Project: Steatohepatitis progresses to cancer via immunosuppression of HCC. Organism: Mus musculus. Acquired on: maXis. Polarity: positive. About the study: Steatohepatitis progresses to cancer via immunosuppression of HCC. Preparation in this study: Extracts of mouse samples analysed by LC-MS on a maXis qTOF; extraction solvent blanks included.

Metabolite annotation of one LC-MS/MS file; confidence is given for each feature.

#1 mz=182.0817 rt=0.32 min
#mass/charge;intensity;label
95.050;2;C6H7O+
119.048;18;C8H7O+
123.044;29;C7H7O2+
136.075;100;C8H10NO+
137.079;4;
147.044;9;C9H7O2+
165.055;80;C9H9O3+
166.057;6;
182.082;95;precursor
Assignment: C9H11NO3, seen as [M+H]+. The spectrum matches Tyrosine, C(=O)(O)C(N)Cc1ccc(O)cc1 (MSI level 2).

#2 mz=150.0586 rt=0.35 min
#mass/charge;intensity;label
87.025;2;
102.054;10;C4H8NO2+
104.052;53;C4H10NS+
105.054;1;
133.032;39;C5H9O2S+
134.034;2;
150.058;100;precursor
Assignment: The ion is C5H12NO2S+. Estimated probability 1.00.

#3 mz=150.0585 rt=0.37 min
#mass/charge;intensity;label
85.030;1;
87.026;1;
102.054;10;C4H8NO2+
104.052;42;C4H10NS+
133.032;43;C5H9O2S+
134.035;2;
135.027;1;
150.059;100;precursor
Assignment: The ion is C5H12NO2S+. Class: Carboxylic acids and derivatives. Estimated probability 1.00.

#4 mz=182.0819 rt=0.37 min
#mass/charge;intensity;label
91.053;4;C7H7+
118.065;2;
119.048;13;C8H7O+
123.043;27;C7H7O2+
136.075;100;C8H10NO+
137.080;9;
147.044;13;C9H7O2+
148.046;3;
159.969;2;
165.055;80;C9H9O3+
166.059;8;
182.081;80;precursor
Assignment: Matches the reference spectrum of Tyrosine. Formula C9H11NO3, ion [M+H]+, structure NC(Cc1ccc(O)cc1)C(=O)O.

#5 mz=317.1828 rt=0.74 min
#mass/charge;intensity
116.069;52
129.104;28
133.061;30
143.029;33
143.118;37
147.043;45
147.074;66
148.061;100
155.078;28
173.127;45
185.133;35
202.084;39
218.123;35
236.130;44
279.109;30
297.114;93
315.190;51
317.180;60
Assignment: Unknown.

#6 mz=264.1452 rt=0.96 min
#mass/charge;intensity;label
85.026;3;
86.097;4;
97.100;5;
120.080;11;C8H10N+
128.106;5;
131.057;8;
132.100;4;
182.115;13;
190.074;5;
200.128;51;C10H18NO3+
201.135;11;
218.139;11;
219.145;4;
228.122;26;C11H18NO4+
229.125;6;
246.134;100;C11H20NO5+
247.138;17;
264.146;40;precursor
Assignment: Ion C11H22NO6+, likely [M+H]+ of C11H21NO6; structure open. Class: Carboxylic acids and derivatives. Estimated probability 0.97.
Ranked candidates for C11H21NO6 [M+H]+: CC(C)CC(NCC(=O)C(O)C(O)CO)C(=O)O, p=0.19; CC(C)CC(NCC1(O)OCC(O)C1O)C(=O)O (in silico), p=0.11; CCC(C)C(NCC(=O)C(O)C(O)CO)C(=O)O, p=0.04; none of these, p=0.66

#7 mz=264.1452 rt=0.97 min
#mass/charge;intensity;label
86.094;4;
107.079;4;
109.100;4;
120.082;7;
128.107;6;C7H14NO+
131.057;14;
144.067;6;
154.055;4;
164.985;4;
182.120;14;
200.128;50;C10H18NO3+
201.130;6;
218.138;17;C10H20NO4+
228.122;35;C11H18NO4+
229.129;10;
246.134;100;C11H20NO5+
247.140;13;
264.145;40;precursor
Assignment: Ion C11H22NO6+, likely [M+H]+ of C11H21NO6; structure open. Estimated probability 0.96.
Ranked candidates for C11H21NO6 [M+H]+: CC(C)CC(NCC(=O)C(O)C(O)CO)C(=O)O, p=0.19; CC(C)CC(NCC1(O)OCC(O)C1O)C(=O)O (in silico), p=0.11; CCC(C)C(NCC(=O)C(O)C(O)CO)C(=O)O, p=0.04; none of these, p=0.66

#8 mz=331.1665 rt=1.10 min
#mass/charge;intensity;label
102.055;3;
116.072;3;
120.080;51;C8H10N+
121.084;4;
131.052;3;
147.075;7;
149.060;3;
159.093;3;
166.087;100;C9H12NO2+
167.089;13;
183.086;2;
189.087;3;
201.130;2;
228.131;2;
267.265;3;
287.229;3;
312.300;4;
329.190;3;
Assignment: The ion is C18H23N2O4+. Estimated probability 1.00.

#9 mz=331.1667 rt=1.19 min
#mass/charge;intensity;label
82.056;2;
116.071;4;
120.080;72;C8H10N+
121.085;6;
130.047;3;
131.045;4;C4H7N2O3+
147.074;4;
149.057;5;
166.058;3;
166.086;100;C9H12NO2+
167.090;23;
173.130;2;
192.111;2;
217.085;4;
311.138;5;
312.139;6;
312.304;5;
329.179;4;
Assignment: The ion is C18H23N2O4+. Estimated probability 1.00.

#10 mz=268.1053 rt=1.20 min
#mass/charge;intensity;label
87.101;4;
99.090;4;
117.054;4;C5H9O3+
120.079;19;
122.011;4;
135.028;4;
137.045;37;C5H5N4O+
138.046;5;
152.057;100;C5H6N5O+
153.056;7;
159.101;3;
166.086;6;
166.166;3;
167.028;3;
204.088;6;C9H10N5O+
221.147;3;
243.104;3;
265.999;3;
Assignment: The ion is C10H14N5O4+. Class: Purine nucleosides. Estimated probability 0.99.
Ranked candidates for C10H13N5O4 [M+H]+: 2'-Deoxyguanosine, N=c1nc(O)c2ncn(C3CC(O)C(CO)O3)c2[nH]1, p=0.26; Oxetanocin G, N=c1nc(O)c2ncn(C3OC(CO)C3CO)c2[nH]1, p=0.09; none of these, p=0.65

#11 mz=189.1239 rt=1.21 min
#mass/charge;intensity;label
86.095;17;
87.100;4;
132.102;55;C6H14NO2+
133.104;3;
143.118;100;C7H15N2O+
144.122;5;
171.112;19;C8H15N2O2+
189.124;95;precursor
Assignment: Ion C8H17N2O3+, likely [M+H]+ of C8H16N2O3; structure open. Estimated probability 1.00.
Ranked candidates for C8H16N2O3 [M+H]+: Gly-Ile, CCC(C)C(NC(=O)CN)C(=O)O, p=0.17; none of these, p=0.83

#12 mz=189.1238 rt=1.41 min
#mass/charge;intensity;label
86.095;24;
118.087;2;
132.102;59;C6H14NO2+
133.106;3;
143.118;84;C7H15N2O+
144.122;5;
158.102;2;
171.113;10;C8H15N2O2+
189.124;100;precursor
Assignment: Ion C8H17N2O3+, likely [M+H]+ of C8H16N2O3; structure open. Class: Carboxylic acids and derivatives. Estimated probability 0.93.
Ranked candidates for C8H16N2O3 [M+H]+: Gly-Ile, CCC(C)C(NC(=O)CN)C(=O)O, p=0.15; Gly-Leu, CC(C)CC(NC(=O)CN)C(=O)O, p=0.12; none of these, p=0.73

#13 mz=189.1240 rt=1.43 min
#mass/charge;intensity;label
75.052;2;
86.095;24;
132.101;44;C6H14NO2+
133.104;4;
143.117;64;C7H15N2O+
144.121;6;
171.112;10;C8H15N2O2+
189.124;100;precursor
Assignment: The ion is C8H17N2O3+. Estimated probability 1.00.

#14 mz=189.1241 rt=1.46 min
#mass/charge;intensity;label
86.095;34;C5H12N+
118.084;2;
132.101;59;C6H14NO2+
133.104;5;
143.118;83;C7H15N2O+
144.121;4;
171.111;5;C8H15N2O2+
172.120;2;
189.124;100;precursor
Assignment: Level 2: Gly-Leu | C8H16N2O3 | [M+H]+ | CC(C)CC(NC(=O)CN)C(=O)O Stereochemistry is not determined.

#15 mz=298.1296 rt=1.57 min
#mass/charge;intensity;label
120.080;7;C8H10N+
130.066;3;
131.056;6;
132.081;6;C9H10N+
156.082;3;
166.074;3;
178.086;3;
198.088;3;
216.105;4;
234.114;25;
235.116;5;
244.098;3;
252.124;5;C13H18NO4+
262.107;26;C14H16NO4+
280.119;100;C14H18NO5+
281.122;16;
282.123;3;
298.130;34;precursor
Assignment: Ion C14H20NO6+, likely [M+H]+ of C14H19NO6; structure open. Estimated probability 0.94.
Ranked candidates for C14H19NO6 [M+H]+: O=C(O)C(Cc1ccccc1)NCC1(O)OCC(O)C1O, p=0.24; O=C(O)C(Cc1ccccc1)NCC(=O)C(O)C(O)CO, p=0.19; none of these, p=0.57

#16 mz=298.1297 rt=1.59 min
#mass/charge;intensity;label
120.081;21;C8H10N+
130.065;8;C9H8N+
131.056;15;
132.081;10;
144.080;7;C10H10N+
156.079;5;
166.086;5;C9H12NO2+
198.092;6;
216.103;12;
234.113;61;C13H16NO3+
235.119;7;
252.126;5;
262.108;42;
263.111;5;
280.119;100;C14H18NO5+
281.122;24;
282.121;8;
298.129;23;precursor
Assignment: Ion C14H20NO6+, likely [M+H]+ of C14H19NO6; structure open. Estimated probability 0.95.
Ranked candidates for C14H19NO6 [M+H]+: O=C(O)C(Cc1ccccc1)NCC1(O)OCC(O)C1O, p=0.24; O=C(O)C(Cc1ccccc1)NCC(=O)C(O)C(O)CO, p=0.19; none of these, p=0.57

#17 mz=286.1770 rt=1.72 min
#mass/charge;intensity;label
84.079;9;
86.097;9;C5H12N+
116.070;30;C5H10NO2+
129.102;21;C6H13N2O+
130.086;11;C6H12NO2+
141.101;35;
143.117;8;C7H15N2O+
147.114;9;
169.097;33;C8H13N2O2+
171.114;8;
171.150;8;
175.113;17;
185.165;10;C10H21N2O+
187.111;11;
213.159;13;C11H21N2O2+
215.140;85;C10H19N2O3+
244.166;8;C11H22N3O3+
286.176;100;precursor
Assignment: Ion C13H24N3O4+, likely [M+H]+ of C13H23N3O4; structure open. Estimated probability 0.96.

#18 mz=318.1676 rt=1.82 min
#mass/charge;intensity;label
86.095;65;
102.054;26;C4H8NO2+
116.071;48;C5H10NO2+
124.042;18;
132.101;69;C6H14NO2+
141.065;60;C6H9N2O2+
158.094;23;
159.077;66;C6H11N2O3+
161.093;25;
173.129;41;C8H17N2O2+
186.089;43;
187.073;100;C10H9N3O+•
189.087;45;C7H13N2O4+
197.130;16;
201.122;16;
203.104;66;C11H13N3O+•
300.159;15;
316.187;55;
Assignment: Ion C13H24N3O6+, likely [M+H]+ of C13H23N3O6; structure open. Estimated probability 0.98.

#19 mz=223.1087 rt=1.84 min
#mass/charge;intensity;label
86.095;7;
120.080;81;C8H10N+ phenylalanine immonium
121.083;4;
129.102;10;
130.086;3;
131.046;2;
143.119;3;
166.087;100;C9H12NO2+ from *NC(Cc1ccccc1)C(=O)O
167.090;7;
173.129;2;
175.118;4;
177.103;42;C10H13N2O+
178.105;2;
205.096;3;C11H13N2O2+
223.108;73;precursor
Assignment: Glycyl-L-phenylalanine, C11H14N2O3, [M+H]+, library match (level 2). SMILES NCC(=O)NC(Cc1ccccc1)C(=O)O

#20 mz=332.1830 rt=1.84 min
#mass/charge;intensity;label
84.044;20;C4H6NO+
86.095;87;
129.101;27;C6H13N2O+
132.101;20;C6H14NO2+
155.081;19;C7H11N2O2+
185.129;14;
185.164;40;C10H21N2O+
186.126;17;
200.105;22;
201.088;43;C8H13N2O4+
213.161;43;
214.120;17;
215.140;43;C13H17N3+•
219.097;18;C8H15N2O5+
243.135;100;C11H19N2O4+
313.188;15;
314.174;21;
332.186;38;
Assignment: Ion C14H26N3O6+, likely [M+H]+ of C14H25N3O6; structure open. Estimated probability 0.96.

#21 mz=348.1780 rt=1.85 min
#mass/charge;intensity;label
86.095;23;
126.054;21;C6H8NO2+
132.101;29;C6H14NO2+
144.067;12;C9H8N2+•
171.077;13;C7H11N2O3+
185.166;15;
189.088;53;C10H11N3O+•
213.162;20;
216.099;18;
217.083;100;C11H11N3O2+•
218.086;14;
219.135;10;
243.134;16;C11H19N2O4+
312.157;9;
329.183;21;
330.167;20;C14H24N3O6+
346.202;11;
348.181;47;
Assignment: Ion C14H26N3O7+, likely [M+H]+ of C14H25N3O7; structure open. Estimated probability 0.97.

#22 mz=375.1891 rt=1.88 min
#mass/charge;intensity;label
86.095;53;
102.054;17;C4H8NO2+
129.100;19;
132.100;28;
147.078;21;
157.059;19;C6H9N2O3+
157.099;19;
187.108;21;C8H15N2O3+
216.099;54;
226.084;19;
243.128;19;
244.094;100;
258.145;20;C11H20N3O4+
277.118;20;C14H17N2O4+
357.176;25;C15H25N4O6+
358.164;36;
373.205;28;
375.188;97;precursor
Assignment: Ion C15H27N4O7+, likely [M+H]+ of C15H26N4O7; structure open. Estimated probability 0.94.

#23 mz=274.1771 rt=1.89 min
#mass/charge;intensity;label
84.078;6;
86.095;29;
115.086;17;C5H11N2O+
116.069;9;
118.085;21;C5H12NO2+
120.078;5;
129.102;97;C6H13N2O+
130.085;5;
130.105;14;
132.102;27;C6H14NO2+
143.081;44;C6H11N2O2+
144.083;5;
147.114;10;
157.097;100;C7H13N2O2+
157.135;7;
158.098;10;
203.137;17;
274.178;37;precursor
Assignment: Ion C12H24N3O4+, likely [M+H]+ of C12H23N3O4; structure open. Estimated probability 0.99.

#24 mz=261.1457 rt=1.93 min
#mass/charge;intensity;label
84.043;22;
86.095;62;C5H12N+
87.100;5;
120.081;15;
129.068;6;
129.102;5;
130.050;20;C5H8NO3+
130.086;6;
132.102;82;C6H14NO2+
133.108;7;
136.075;6;
147.113;10;
159.092;5;
189.125;15;
198.113;18;C10H16NO3+
244.119;28;C11H18NO5+
244.165;5;
261.146;100;precursor
Assignment: [M+H]+ of C11H20N2O5. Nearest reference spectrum gamma-Glutamylleucine, CC(C)CC(N=C(O)CCC(N)C(=O)O)C(=O)O; the fit is partial, so an isomer is as likely.

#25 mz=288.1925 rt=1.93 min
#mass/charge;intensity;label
84.079;7;
86.095;18;
116.070;10;C5H10NO2+
127.086;10;C6H11N2O+
129.102;7;C6H13N2O+
136.074;8;C8H10NO+
143.118;85;C7H15N2O+
144.119;9;
147.113;13;C6H15N2O2+
155.081;12;C7H11N2O2+
159.078;11;
171.113;100;C8H15N2O2+
172.117;7;
173.127;9;C8H17N2O2+
175.119;8;
189.125;8;
217.156;10;C13H19N3+•
288.196;14;
Assignment: Ion C13H26N3O4+, likely [M+H]+ of C13H25N3O4; structure open. Estimated probability 0.98.
Ranked candidates for C13H25N3O4 [M+H]+: Gly-Leu-Val, CC(C)CC(NC(=O)CN)C(=O)NC(C(=O)O)C(C)C, p=0.06; Gly-Ile-Val, CCC(C)C(NC(=O)CN)C(=O)NC(C(=O)O)C(C)C, p=0.04; none of these, p=0.90

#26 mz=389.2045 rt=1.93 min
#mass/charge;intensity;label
86.095;44;C5H12N+
116.070;19;C5H10NO2+
132.102;46;C6H14NO2+
197.131;17;
212.105;29;
230.140;93;C14H18N2O+•
241.083;17;C13H11N3O2+•
243.135;23;C14H17N3O+•
258.109;24;C10H16N3O5+
307.166;24;
309.183;30;
355.186;56;
371.195;69;
372.187;24;
373.197;42;
387.230;19;
387.297;55;
389.204;100;precursor
Assignment: Ion C16H29N4O7+, likely [M+H]+ of C16H28N4O7; structure open. Estimated probability 0.91.

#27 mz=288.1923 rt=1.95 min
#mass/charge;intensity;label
84.079;12;
86.094;44;
116.070;18;C5H10NO2+
118.084;12;
127.087;40;C6H11N2O+
129.101;32;C6H13N2O+
130.087;14;C6H12NO2+
132.103;15;
143.118;72;C7H15N2O+
144.118;15;
147.113;15;C6H15N2O2+
155.082;24;
159.081;14;
171.113;100;C8H15N2O2+
189.122;15;C8H17N2O3+
229.155;30;C11H21N2O3+
286.178;13;
288.192;29;precursor
Assignment: Ion C13H26N3O4+, likely [M+H]+ of C13H25N3O4; structure open. Estimated probability 0.97.
Ranked candidates for C13H25N3O4 [M+H]+: Gly-Leu-Val, CC(C)CC(NC(=O)CN)C(=O)NC(C(=O)O)C(C)C, p=0.06; Gly-Ile-Val, CCC(C)C(NC(=O)CN)C(=O)NC(C(=O)O)C(C)C, p=0.04; none of these, p=0.90

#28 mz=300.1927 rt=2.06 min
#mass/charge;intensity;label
84.079;29;
86.095;99;
116.070;85;C5H10NO2+
120.079;20;
129.102;38;C6H13N2O+
141.102;43;C7H13N2O+
147.113;25;C6H15N2O2+
157.135;48;
169.097;37;C8H13N2O2+
175.114;24;
185.130;27;
189.123;24;C8H17N2O3+
199.180;24;C11H23N2O+
200.139;27;C9H18N3O2+
227.177;28;
229.155;100;C14H19N3+•
298.168;17;
300.193;93;precursor
Assignment: Ion C14H26N3O4+, likely [M+H]+ of C14H25N3O4; structure open. Estimated probability 0.94.

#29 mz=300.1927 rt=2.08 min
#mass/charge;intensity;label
84.080;35;
86.096;100;C5H12N+
110.070;20;
116.070;77;C5H10NO2+
117.074;20;
120.081;21;C8H10N+
129.103;31;C6H13N2O+
132.102;23;C6H14NO2+
141.102;25;C7H13N2O+
147.113;16;C6H15N2O2+
157.131;32;
169.098;82;C8H13N2O2+
175.119;22;
187.112;22;C13H15O+
189.123;33;C8H17N2O3+
199.175;17;
229.154;48;C11H21N2O3+
300.191;91;precursor
Assignment: Ion C14H26N3O4+, likely [M+H]+ of C14H25N3O4; structure open. Estimated probability 0.93.
